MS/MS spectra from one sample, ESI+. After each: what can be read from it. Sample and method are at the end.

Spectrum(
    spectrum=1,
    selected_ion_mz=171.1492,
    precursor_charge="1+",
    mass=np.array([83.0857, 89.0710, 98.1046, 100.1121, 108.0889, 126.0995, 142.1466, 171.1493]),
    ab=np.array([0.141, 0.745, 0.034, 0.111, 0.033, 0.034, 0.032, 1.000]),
    ann=["C6H11+ (loss of C3H8N2O)", "C3H9N2O+ (loss of C6H10)", "", "C6H14N+ (loss of C3H5NO)", "", "", "", "precursor"]
)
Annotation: C9H19N2O+; most likely C9H18N2O as [M+H]+. No structure assigned. RT 337 s.
Structure candidates for C9H18N2O [M+H]+, most likely first: 2-amino-N-cyclohexylpropanamide, CC(N)C(=O)NC1CCCCC1 (8%); 2-(methylamino)-N-(1-methylcyclopentyl)acetamide, CNCC(=O)NC1(C)CCCC1 (4%); 1-Cyclohexyl-3-ethylurea, CCNC(=O)NC1CCCCC1 (4%); not listed (84%)

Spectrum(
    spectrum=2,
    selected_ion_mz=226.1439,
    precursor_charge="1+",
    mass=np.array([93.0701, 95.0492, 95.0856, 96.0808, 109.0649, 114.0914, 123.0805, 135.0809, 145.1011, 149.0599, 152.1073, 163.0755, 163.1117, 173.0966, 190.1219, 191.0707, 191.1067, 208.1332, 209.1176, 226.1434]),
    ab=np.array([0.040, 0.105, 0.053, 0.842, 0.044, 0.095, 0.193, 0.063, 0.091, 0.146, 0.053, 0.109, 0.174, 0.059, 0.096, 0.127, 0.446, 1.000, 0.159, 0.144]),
    ann=["C7H9+ (loss of C5H11NO3)", "C6H7O+ (loss of C6H13NO2)", "C7H11+ (loss of C5H9NO3)", "C6H10N+ (loss of C6H10O3)", "C7H9O+ (loss of C5H11NO2)", "C6H12NO+ (loss of C6H8O2)", "C8H11O+ (loss of C4H9NO2)", "C9H11O+ (loss of C3H9NO2)", "C11H13+ (loss of CH7NO3)", "C9H9O2+ (loss of C3H11NO)", "C9H14NO+ (loss of C3H6O2)", "C10H11O2+ (loss of C2H9NO)", "C11H15O+ (loss of CH5NO2)", "C12H13O+ (loss of 2 H2O + NH3)", "C12H16NO+ (loss of 2 H2O)", "", "C12H15O2+ (loss of H2O + NH3)", "C12H18NO2+ (loss of H2O)", "C12H17O3+ (loss of NH3)", "precursor"]
)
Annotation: The ion is C12H20NO3+. RT 345 s.

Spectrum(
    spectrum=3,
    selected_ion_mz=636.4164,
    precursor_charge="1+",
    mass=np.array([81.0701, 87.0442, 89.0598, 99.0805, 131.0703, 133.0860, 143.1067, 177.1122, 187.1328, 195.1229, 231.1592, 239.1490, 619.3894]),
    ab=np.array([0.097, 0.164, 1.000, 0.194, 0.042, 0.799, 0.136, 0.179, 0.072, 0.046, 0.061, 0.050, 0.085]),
    ann=["C6H9+", "C4H7O2+", "C4H9O2+", "C6H11O+", "C6H11O3+", "C6H13O3+", "C8H15O2+", "C8H17O4+", "C10H19O3+", "C8H19O5+", "C12H23O4+", "C10H23O6+", "C28H59O14+ (loss of NH3)"]
)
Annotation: C28H62NO14+; most likely C28H58O14 as [M+NH4]+. No structure assigned. RT 337 s.

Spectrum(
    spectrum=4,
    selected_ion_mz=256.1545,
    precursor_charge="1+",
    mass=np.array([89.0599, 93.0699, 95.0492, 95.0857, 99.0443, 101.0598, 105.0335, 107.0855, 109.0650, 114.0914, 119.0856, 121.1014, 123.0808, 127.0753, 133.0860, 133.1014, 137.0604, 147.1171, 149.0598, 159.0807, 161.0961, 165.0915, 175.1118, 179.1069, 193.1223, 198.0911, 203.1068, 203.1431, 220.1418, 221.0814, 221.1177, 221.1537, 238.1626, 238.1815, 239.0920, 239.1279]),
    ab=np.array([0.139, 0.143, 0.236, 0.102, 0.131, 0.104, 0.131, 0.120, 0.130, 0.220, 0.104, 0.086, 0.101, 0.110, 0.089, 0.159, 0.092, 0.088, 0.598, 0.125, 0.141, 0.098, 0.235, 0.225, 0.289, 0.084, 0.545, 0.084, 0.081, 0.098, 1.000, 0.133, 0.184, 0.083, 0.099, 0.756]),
    ann=["C4H9O2+ (loss of C9H13NO2)", "C7H9+ (loss of C6H13NO4)", "C6H7O+ (loss of C7H15NO3)", "C7H11+ (loss of C6H11NO4)", "C5H7O2+ (loss of C8H15NO2)", "C5H9O2+ (loss of C8H13NO2)", "C7H5O+ (loss of C6H17NO3)", "C8H11+ (loss of C5H11NO4)", "C7H9O+ (loss of C6H13NO3)", "", "C9H11+ (loss of C4H11NO4)", "C9H13+ (loss of C4H9NO4)", "C8H11O+ (loss of C5H11NO3)", "C7H11O2+ (loss of C6H11NO2)", "C6H13O3+ (loss of C7H9NO)", "C10H13+ (loss of C3H9NO4)", "C8H9O2+ (loss of C5H13NO2)", "C11H15+ (loss of C2H7NO4)", "", "C11H11O+ (loss of C2H11NO3)", "C11H13O+ (loss of C2H9NO3)", "C10H13O2+ (loss of C3H9NO2)", "C12H15O+ (loss of CH7NO3)", "C11H15O2+ (loss of C2H7NO2)", "C12H17O2+ (loss of CH5NO2)", "", "C13H15O2+ (loss of 2 H2O + NH3)", "", "", "", "C13H17O3+ (loss of H2O + NH3)", "", "", "", "", "C13H19O4+ (loss of NH3)"]
)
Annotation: The ion is C13H22NO4+. RT 348 s.

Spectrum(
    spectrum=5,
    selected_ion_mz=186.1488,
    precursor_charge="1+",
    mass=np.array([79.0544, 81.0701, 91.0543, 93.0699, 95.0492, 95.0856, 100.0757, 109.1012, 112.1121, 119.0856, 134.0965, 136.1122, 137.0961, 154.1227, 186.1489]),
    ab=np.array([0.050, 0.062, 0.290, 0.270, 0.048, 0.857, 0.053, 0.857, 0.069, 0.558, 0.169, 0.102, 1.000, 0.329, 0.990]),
    ann=["C6H7+ (loss of C4H13NO2)", "C6H9+ (loss of C4H11NO2)", "C7H7+ (loss of C3H13NO2)", "C7H9+ (loss of C3H11NO2)", "", "C7H11+ (loss of C3H9NO2)", "", "C8H13+ (loss of C2H7NO2)", "C7H14N+ (loss of C3H6O2)", "C9H11+ (loss of CH9NO2)", "", "C9H14N+ (loss of CH6O2)", "C9H13O+ (loss of CH7NO)", "C9H16NO+ (loss of CH4O)", "precursor"]
)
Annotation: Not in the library, but it fragments like gabapentin (NCC1(CC(=O)O)CCCCC1) offset by +14.0157 = +CH2. Likely C10H19NO2, observed as [M+H]+. Treat the relationship as a lead only. RT 349 s.

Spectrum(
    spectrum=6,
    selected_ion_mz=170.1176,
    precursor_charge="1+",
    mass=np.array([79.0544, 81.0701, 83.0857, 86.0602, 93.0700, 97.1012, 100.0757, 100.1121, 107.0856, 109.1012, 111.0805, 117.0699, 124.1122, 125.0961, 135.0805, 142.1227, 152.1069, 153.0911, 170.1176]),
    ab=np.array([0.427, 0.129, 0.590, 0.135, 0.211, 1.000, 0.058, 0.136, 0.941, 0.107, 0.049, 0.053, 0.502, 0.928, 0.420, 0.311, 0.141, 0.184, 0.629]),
    ann=["C6H7+ (loss of C3H9NO2)", "C6H9+ (loss of C3H7NO2)", "C6H11+ (loss of C3H5NO2)", "C4H8NO+ (loss of C5H8O)", "C7H9+ (loss of C2H7NO2)", "C7H13+ (loss of C2H3NO2)", "C5H10NO+ (loss of C4H6O)", "C6H14N+ (loss of C3H2O2)", "C8H11+ (loss of CH5NO2)", "C8H13+ (loss of CH3NO2)", "C7H11O+ (loss of C2H5NO)", "C9H9+ (loss of 2 H2O + NH3)", "C8H14N+ (loss of CH2O2)", "C8H13O+ (loss of CH3NO)", "C9H11O+ (loss of H2O + NH3)", "C8H16NO+ (loss of CO)", "C9H14NO+ (loss of H2O)", "C9H13O2+ (loss of NH3)", "precursor"]
)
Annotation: The ion is C9H16NO2+. May be an in-source fragment. RT 338 s.

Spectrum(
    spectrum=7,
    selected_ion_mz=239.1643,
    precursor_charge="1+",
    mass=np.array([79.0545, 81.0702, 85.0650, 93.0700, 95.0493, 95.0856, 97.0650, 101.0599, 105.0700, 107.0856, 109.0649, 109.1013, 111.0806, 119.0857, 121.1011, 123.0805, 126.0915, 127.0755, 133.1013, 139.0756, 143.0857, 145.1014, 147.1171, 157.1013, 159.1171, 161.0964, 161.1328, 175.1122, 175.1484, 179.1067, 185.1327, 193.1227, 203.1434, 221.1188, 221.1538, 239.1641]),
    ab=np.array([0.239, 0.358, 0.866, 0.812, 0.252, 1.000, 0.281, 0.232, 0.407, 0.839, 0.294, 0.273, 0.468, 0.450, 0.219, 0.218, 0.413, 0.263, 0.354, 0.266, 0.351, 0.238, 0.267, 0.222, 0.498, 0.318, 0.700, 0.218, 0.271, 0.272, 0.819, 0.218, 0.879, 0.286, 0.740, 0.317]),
    ann=["C6H7+ (loss of C8H16O3)", "C6H9+ (loss of C8H14O3)", "C5H9O+ (loss of C9H14O2)", "C7H9+ (loss of C7H14O3)", "C6H7O+ (loss of C8H16O2)", "C7H11+ (loss of C7H12O3)", "C6H9O+ (loss of C8H14O2)", "C5H9O2+ (loss of C9H14O)", "C8H9+ (loss of C6H14O3)", "C8H11+ (loss of C6H12O3)", "C7H9O+ (loss of C7H14O2)", "C8H13+ (loss of C6H10O3)", "C7H11O+ (loss of C7H12O2)", "C9H11+ (loss of C5H12O3)", "C9H13+ (loss of C5H10O3)", "C8H11O+ (loss of C6H12O2)", "", "C7H11O2+ (loss of C7H12O)", "C10H13+ (loss of C4H10O3)", "C8H11O2+ (loss of C6H12O)", "C11H11+ (loss of C3H12O3)", "C11H13+ (loss of C3H10O3)", "C11H15+ (loss of C3H8O3)", "C12H13+ (loss of C2H10O3)", "C12H15+ (loss of C2H8O3)", "C11H13O+ (loss of C3H10O2)", "C12H17+ (loss of C2H6O3)", "C12H15O+ (loss of C2H8O2)", "C13H19+ (loss of CH2O2 + H2O)", "C11H15O2+ (loss of C3H8O)", "C14H17+ (loss of 3 H2O)", "C12H17O2+ (loss of C2H6O)", "C14H19O+ (loss of 2 H2O)", "", "C14H21O2+ (loss of H2O)", "precursor"]
)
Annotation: The ion is C14H23O3+. RT 343 s.

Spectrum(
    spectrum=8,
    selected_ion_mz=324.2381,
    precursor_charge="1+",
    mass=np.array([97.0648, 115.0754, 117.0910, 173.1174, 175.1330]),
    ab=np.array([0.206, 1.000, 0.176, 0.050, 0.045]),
    ann=["C6H9O+", "C6H11O2+", "C6H13O2+", "C9H17O3+ (loss of C6H17NO3)", "C9H19O3+ (loss of C6H15NO3)"]
)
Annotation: C15H34NO6+; most likely C15H30O6 as [M+NH4]+. No structure assigned. RT 336 s.

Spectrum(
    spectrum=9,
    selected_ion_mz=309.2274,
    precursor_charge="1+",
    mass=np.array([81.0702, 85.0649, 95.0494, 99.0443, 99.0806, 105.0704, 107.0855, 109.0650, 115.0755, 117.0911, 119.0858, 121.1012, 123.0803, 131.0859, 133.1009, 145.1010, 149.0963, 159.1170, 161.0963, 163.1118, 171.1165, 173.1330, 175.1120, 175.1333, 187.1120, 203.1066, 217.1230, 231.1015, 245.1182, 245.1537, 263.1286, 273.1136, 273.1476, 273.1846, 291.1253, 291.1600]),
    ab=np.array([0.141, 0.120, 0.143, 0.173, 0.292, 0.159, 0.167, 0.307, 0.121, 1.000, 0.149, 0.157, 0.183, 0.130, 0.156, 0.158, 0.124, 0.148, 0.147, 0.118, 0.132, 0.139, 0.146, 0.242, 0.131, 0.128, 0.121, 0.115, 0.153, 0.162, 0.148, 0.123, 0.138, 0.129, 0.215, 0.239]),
    ann=["C6H9+", "C5H9O+", "C6H7O+", "C5H7O2+", "C6H11O+", "C8H9+", "C8H11+", "C7H9O+", "C6H11O2+ (loss of C9H22O4)", "C6H13O2+ (loss of C9H20O4)", "C9H11+ (loss of C6H22O6)", "C9H13+ (loss of C6H20O6)", "C8H11O+ (loss of C7H22O5)", "C10H11+ (loss of C5H22O6)", "C10H13+ (loss of C5H20O6)", "C11H13+ (loss of C4H20O6)", "C10H13O+ (loss of C5H20O5)", "C12H15+ (loss of C3H18O6)", "C11H13O+ (loss of C4H20O5)", "C11H15O+ (loss of C4H18O5)", "", "", "", "C9H19O3+ (loss of C6H14O3)", "", "", "", "", "", "", "", "", "", "", "", ""]
)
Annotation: C15H33O6+; most likely C15H32O6 as [M+H]+. No structure assigned. RT 346 s.

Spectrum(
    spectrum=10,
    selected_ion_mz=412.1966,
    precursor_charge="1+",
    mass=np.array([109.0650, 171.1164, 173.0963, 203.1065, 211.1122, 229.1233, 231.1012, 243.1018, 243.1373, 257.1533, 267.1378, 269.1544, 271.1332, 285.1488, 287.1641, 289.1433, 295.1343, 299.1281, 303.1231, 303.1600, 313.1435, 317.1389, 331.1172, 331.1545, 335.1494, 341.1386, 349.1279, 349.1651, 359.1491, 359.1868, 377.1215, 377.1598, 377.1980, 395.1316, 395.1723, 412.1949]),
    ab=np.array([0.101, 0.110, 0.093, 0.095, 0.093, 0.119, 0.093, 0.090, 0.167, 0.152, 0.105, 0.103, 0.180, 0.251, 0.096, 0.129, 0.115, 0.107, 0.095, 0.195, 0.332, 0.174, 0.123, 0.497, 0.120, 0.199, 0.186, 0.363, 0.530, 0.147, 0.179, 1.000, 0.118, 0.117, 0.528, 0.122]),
    ann=["C7H9O+", "C13H15+", "C12H13O+", "C13H15O2+", "C15H15O+", "C15H17O2+ (loss of C5H13NO6)", "C14H15O3+ (loss of C6H15NO5)", "", "C16H19O2+ (loss of C4H11NO6)", "C17H21O2+ (loss of C3H9NO6)", "C18H19O2+ (loss of C2H11NO6)", "C18H21O2+ (loss of C2H9NO6)", "C17H19O3+ (loss of C3H11NO5)", "C18H21O3+ (loss of C2H9NO5)", "C18H23O3+ (loss of C2H7NO5)", "C17H21O4+ (loss of C3H9NO4)", "", "C18H19O4+ (loss of C2H11NO4)", "C17H19O5+ (loss of C3H11NO3)", "C18H23O4+ (loss of C2H7NO4)", "C19H21O4+ (loss of CH9NO4)", "C18H21O5+ (loss of C2H9NO3)", "C18H19O6+ (loss of C2H11NO2)", "C19H23O5+ (loss of CH7NO3)", "C18H23O6+ (loss of C2H7NO2)", "C20H21O5+ (loss of H9NO3)", "C18H21O7+ (loss of C2H9NO)", "C19H25O6+ (loss of CH5NO2)", "C20H23O6+ (loss of 2 H2O + NH3)", "", "", "C20H25O7+ (loss of H2O + NH3)", "", "", "", "precursor"]
)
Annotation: C20H30NO8+; most likely C20H26O8 as [M+NH4]+. No structure assigned. RT 335 s.

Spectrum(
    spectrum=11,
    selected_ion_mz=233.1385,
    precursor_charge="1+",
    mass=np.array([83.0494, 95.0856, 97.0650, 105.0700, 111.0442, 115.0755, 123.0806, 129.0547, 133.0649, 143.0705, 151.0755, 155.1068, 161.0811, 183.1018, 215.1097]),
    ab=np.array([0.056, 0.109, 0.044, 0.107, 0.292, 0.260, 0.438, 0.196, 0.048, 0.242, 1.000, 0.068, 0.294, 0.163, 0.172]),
    ann=["C5H7O+ (loss of C6H14O4)", "C7H11+ (loss of C4H10O5)", "C6H9O+ (loss of C5H12O4)", "C8H9+ (loss of C3H12O5)", "C6H7O2+ (loss of C5H14O3)", "C6H11O2+ (loss of C5H10O3)", "C8H11O+ (loss of C3H10O4)", "C6H9O3+ (loss of C5H12O2)", "C9H9O+ (loss of C2H12O4)", "C7H11O3+ (loss of C4H10O2)", "C9H11O2+ (loss of C2H10O3)", "C9H15O2+ (loss of C2H6O3)", "C7H13O4+ (loss of C4H8O)", "C10H15O3+ (loss of CH6O2)", ""]
)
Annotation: C11H21O5+; most likely C11H20O5 as [M+H]+. No structure assigned. RT 343 s.
Structure candidates for C11H20O5 [M+H]+, most likely first: 6-O-(4-hydroxybutyl) 1-O-methyl hexanedioate, COC(=O)CCCCC(=O)OCCCCO (15%); 7-(4-hydroxybutoxy)-7-oxoheptanoic acid, O=C(O)CCCCCC(=O)OCCCCO (9%); 7-(3-hydroxybutoxy)-7-oxoheptanoic acid, CC(O)CCOC(=O)CCCCCC(=O)O (4%); not listed (72%)

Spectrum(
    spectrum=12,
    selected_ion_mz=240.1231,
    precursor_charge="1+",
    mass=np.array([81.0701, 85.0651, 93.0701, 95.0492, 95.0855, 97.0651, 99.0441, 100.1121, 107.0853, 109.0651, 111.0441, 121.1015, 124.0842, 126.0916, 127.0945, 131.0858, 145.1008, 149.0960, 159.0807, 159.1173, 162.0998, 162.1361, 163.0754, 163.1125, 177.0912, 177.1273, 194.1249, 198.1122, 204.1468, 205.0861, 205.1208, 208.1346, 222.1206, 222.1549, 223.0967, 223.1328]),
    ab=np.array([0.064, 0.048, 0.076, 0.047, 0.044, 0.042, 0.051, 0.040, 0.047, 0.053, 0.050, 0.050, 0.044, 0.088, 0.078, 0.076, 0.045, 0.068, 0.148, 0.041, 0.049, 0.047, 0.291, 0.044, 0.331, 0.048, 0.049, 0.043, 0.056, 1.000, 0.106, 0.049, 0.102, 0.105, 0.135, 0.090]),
    ann=["C6H9+ (loss of C6H9NO4)", "C5H9O+ (loss of C7H9NO3)", "C7H9+ (loss of C5H9NO4)", "C6H7O+ (loss of C6H11NO3)", "C7H11+ (loss of C5H7NO4)", "C6H9O+ (loss of C6H9NO3)", "C5H7O2+ (loss of C7H11NO2)", "", "C8H11+ (loss of C4H7NO4)", "C7H9O+ (loss of C5H9NO3)", "C6H7O2+ (loss of C6H11NO2)", "C9H13+ (loss of C3H5NO4)", "", "", "", "C10H11+ (loss of C2H7NO4)", "C11H13+ (loss of CH5NO4)", "C10H13O+ (loss of C2H5NO3)", "C11H11O+ (loss of CH7NO3)", "", "", "", "C10H11O2+ (loss of C2H7NO2)", "C11H15O+ (loss of CH3NO3)", "C11H13O2+ (loss of CH5NO2)", "", "", "C10H16NO3+ (loss of C2H2O)", "", "C12H13O3+ (loss of H2O + NH3)", "", "", "", "", "C12H15O4+ (loss of NH3)", ""]
)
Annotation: C12H18NO4+; most likely C12H14O4 as [M+NH4]+. No structure assigned. RT 338 s.

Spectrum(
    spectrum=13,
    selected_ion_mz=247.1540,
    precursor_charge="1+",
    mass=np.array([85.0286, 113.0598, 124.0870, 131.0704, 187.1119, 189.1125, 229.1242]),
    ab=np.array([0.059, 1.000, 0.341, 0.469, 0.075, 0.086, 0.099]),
    ann=["C4H5O2+ (loss of C8H18O3)", "C6H9O2+ (loss of C6H14O3)", "", "C6H11O3+ (loss of C6H12O2)", "", "C9H17O4+ (loss of C3H6O)", ""]
)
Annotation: C12H23O5+; most likely C12H22O5 as [M+H]+. No structure assigned. RT 350 s.

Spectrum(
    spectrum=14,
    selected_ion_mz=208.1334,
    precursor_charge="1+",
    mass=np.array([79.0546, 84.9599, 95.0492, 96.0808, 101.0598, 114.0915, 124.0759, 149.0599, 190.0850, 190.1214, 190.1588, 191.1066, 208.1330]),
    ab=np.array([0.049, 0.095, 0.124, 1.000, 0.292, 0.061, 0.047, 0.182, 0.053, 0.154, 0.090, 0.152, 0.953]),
    ann=["C6H7+ (loss of C6H11NO2)", "", "C6H7O+ (loss of C6H11NO)", "C6H10N+ (loss of C6H8O2)", "C5H9O2+ (loss of C7H9N)", "C6H12NO+ (loss of C6H6O)", "C7H10NO+ (loss of C5H8O)", "C9H9O2+ (loss of C3H9N)", "", "", "", "C12H15O2+ (loss of NH3)", "precursor"]
)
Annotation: The ion is C12H18NO2+. RT 342 s.

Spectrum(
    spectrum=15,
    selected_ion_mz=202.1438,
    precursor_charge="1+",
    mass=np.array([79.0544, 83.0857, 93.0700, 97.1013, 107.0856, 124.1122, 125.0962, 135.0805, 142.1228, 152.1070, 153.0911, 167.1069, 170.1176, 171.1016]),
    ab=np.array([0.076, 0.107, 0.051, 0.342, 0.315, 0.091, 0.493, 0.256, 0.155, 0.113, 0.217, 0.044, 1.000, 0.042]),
    ann=["C6H7+ (loss of C4H13NO3)", "C6H11+ (loss of C4H9NO3)", "C7H9+ (loss of C3H11NO3)", "C7H13+ (loss of C3H7NO3)", "C8H11+ (loss of C2H9NO3)", "C8H14N+ (loss of C2H6O3)", "C8H13O+ (loss of C2H7NO2)", "C9H11O+ (loss of CH9NO2)", "C8H16NO+ (loss of C2H4O2)", "C9H14NO+ (loss of CH6O2)", "C9H13O2+ (loss of CH7NO)", "C10H15O2+ (loss of H2O + NH3)", "C9H16NO2+ (loss of CH4O)", "C9H15O3+ (loss of CH5N)"]
)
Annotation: The ion is C10H20NO3+. Likely class: Fatty Acyls. RT 341 s.

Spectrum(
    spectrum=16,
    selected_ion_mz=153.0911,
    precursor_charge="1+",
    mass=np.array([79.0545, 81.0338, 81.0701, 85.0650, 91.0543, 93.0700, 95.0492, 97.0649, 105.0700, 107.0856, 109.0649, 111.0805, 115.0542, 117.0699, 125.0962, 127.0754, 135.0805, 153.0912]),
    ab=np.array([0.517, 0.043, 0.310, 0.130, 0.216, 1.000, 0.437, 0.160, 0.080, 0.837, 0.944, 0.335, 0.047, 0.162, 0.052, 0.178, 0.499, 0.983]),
    ann=["C6H7+ (loss of C3H6O2)", "C5H5O+ (loss of C4H8O)", "C6H9+ (loss of C3H4O2)", "C5H9O+ (loss of C4H4O)", "C7H7+ (loss of C2H6O2)", "C7H9+ (loss of C2H4O2)", "C6H7O+ (loss of C3H6O)", "C6H9O+ (loss of C3H4O)", "C8H9+ (loss of CH4O2)", "C8H11+ (loss of CH2O2)", "C7H9O+ (loss of C2H4O)", "C7H11O+ (loss of C2H2O)", "", "C9H9+ (loss of 2 H2O)", "C8H13O+ (loss of CO)", "C7H11O2+ (loss of C2H2)", "C9H11O+ (loss of H2O)", "precursor"]
)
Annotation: The ion is C9H13O2+. May be an in-source fragment. May be an in-source fragment of scan 15. RT 342 s.

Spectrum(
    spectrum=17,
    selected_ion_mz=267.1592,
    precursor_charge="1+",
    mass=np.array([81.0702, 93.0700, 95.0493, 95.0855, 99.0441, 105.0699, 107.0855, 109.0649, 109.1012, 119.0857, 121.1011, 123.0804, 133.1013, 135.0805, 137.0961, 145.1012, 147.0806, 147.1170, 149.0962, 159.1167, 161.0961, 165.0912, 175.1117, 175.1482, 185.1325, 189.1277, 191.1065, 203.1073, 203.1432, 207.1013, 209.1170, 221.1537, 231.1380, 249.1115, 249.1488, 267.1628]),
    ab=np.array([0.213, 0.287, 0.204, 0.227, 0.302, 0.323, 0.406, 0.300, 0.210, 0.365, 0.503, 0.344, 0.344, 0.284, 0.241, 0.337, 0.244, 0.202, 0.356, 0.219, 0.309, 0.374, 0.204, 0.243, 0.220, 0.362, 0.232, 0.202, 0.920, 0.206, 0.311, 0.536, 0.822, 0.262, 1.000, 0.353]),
    ann=["C6H9+ (loss of C9H14O4)", "C7H9+ (loss of C8H14O4)", "", "C7H11+ (loss of C8H12O4)", "", "C8H9+ (loss of C7H14O4)", "C8H11+ (loss of C7H12O4)", "C7H9O+ (loss of C8H14O3)", "C8H13+ (loss of C7H10O4)", "C9H11+ (loss of C6H12O4)", "C9H13+ (loss of C6H10O4)", "C8H11O+ (loss of C7H12O3)", "C10H13+ (loss of C5H10O4)", "C9H11O+ (loss of C6H12O3)", "C9H13O+ (loss of C6H10O3)", "C11H13+ (loss of C4H10O4)", "C10H11O+ (loss of C5H12O3)", "C11H15+ (loss of C4H8O4)", "C10H13O+ (loss of C5H10O3)", "C12H15+ (loss of C3H8O4)", "C11H13O+ (loss of C4H10O3)", "C10H13O2+ (loss of C5H10O2)", "C12H15O+ (loss of C3H8O3)", "C13H19+ (loss of C2H4O4)", "C14H17+ (loss of CH6O4)", "C13H17O+ (loss of C2H6O3)", "C12H15O2+ (loss of C3H8O2)", "C13H15O2+ (loss of C2H8O2)", "C14H19O+ (loss of CH2O2 + H2O)", "C12H15O3+ (loss of C3H8O)", "C12H17O3+ (loss of C3H6O)", "C14H21O2+ (loss of CH2O2)", "C15H19O2+ (loss of 2 H2O)", "", "C15H21O3+ (loss of H2O)", ""]
)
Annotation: Level 3: related to the [M+H]+ ion of parthenolide, C=C1C(=O)OC2C1CCC(C)=CCCC1(C)OC21, with +H2O (+18.0106 Da). That gives C15H23O4+. The link is tentative. RT 333 s.

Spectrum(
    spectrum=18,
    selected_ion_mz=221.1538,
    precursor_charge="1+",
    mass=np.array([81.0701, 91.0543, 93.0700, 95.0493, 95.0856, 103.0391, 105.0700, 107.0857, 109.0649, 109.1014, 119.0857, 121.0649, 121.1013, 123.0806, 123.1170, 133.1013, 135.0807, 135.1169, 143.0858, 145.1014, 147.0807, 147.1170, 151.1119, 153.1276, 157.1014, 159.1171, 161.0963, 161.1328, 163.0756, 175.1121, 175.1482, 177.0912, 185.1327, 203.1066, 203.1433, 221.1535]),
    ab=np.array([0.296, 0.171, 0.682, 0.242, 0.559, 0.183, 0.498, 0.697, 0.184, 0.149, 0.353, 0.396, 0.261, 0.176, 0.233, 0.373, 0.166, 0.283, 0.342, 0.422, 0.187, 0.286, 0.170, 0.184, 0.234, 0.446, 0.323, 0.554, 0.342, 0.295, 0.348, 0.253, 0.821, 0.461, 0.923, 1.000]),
    ann=["C6H9+ (loss of C8H12O2)", "C7H7+ (loss of C7H14O2)", "C7H9+ (loss of C7H12O2)", "C6H7O+ (loss of C8H14O)", "C7H11+ (loss of C7H10O2)", "", "C8H9+ (loss of C6H12O2)", "C8H11+ (loss of C6H10O2)", "C7H9O+ (loss of C7H12O)", "C8H13+ (loss of C6H8O2)", "C9H11+ (loss of C5H10O2)", "C8H9O+ (loss of C6H12O)", "C9H13+ (loss of C5H8O2)", "C8H11O+ (loss of C6H10O)", "C9H15+ (loss of C5H6O2)", "C10H13+ (loss of C4H8O2)", "C9H11O+ (loss of C5H10O)", "C10H15+ (loss of C4H6O2)", "C11H11+ (loss of C3H10O2)", "C11H13+ (loss of C3H8O2)", "C10H11O+ (loss of C4H10O)", "C11H15+ (loss of C3H6O2)", "C10H15O+ (loss of C4H6O)", "C10H17O+ (loss of C4H4O)", "C12H13+ (loss of C2H8O2)", "C12H15+ (loss of C2H6O2)", "C11H13O+ (loss of C3H8O)", "C12H17+ (loss of C2H4O2)", "C10H11O2+ (loss of C4H10)", "C12H15O+ (loss of C2H6O)", "C13H19+ (loss of CH2O2)", "C11H13O2+ (loss of C3H8)", "C14H17+ (loss of 2 H2O)", "", "C14H19O+ (loss of H2O)", "precursor"]
)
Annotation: The ion is C14H21O2+. RT 343 s.

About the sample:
Source given for the study: environmental samples
Acquired on: Q Exactive
Study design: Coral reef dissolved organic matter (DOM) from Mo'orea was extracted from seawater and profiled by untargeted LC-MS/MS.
Setting: coral reef, Mo'orea
Method: Q Exactive LC-MS/MS, PPL extract
Material: seawater DOM (PPL extract)
Study: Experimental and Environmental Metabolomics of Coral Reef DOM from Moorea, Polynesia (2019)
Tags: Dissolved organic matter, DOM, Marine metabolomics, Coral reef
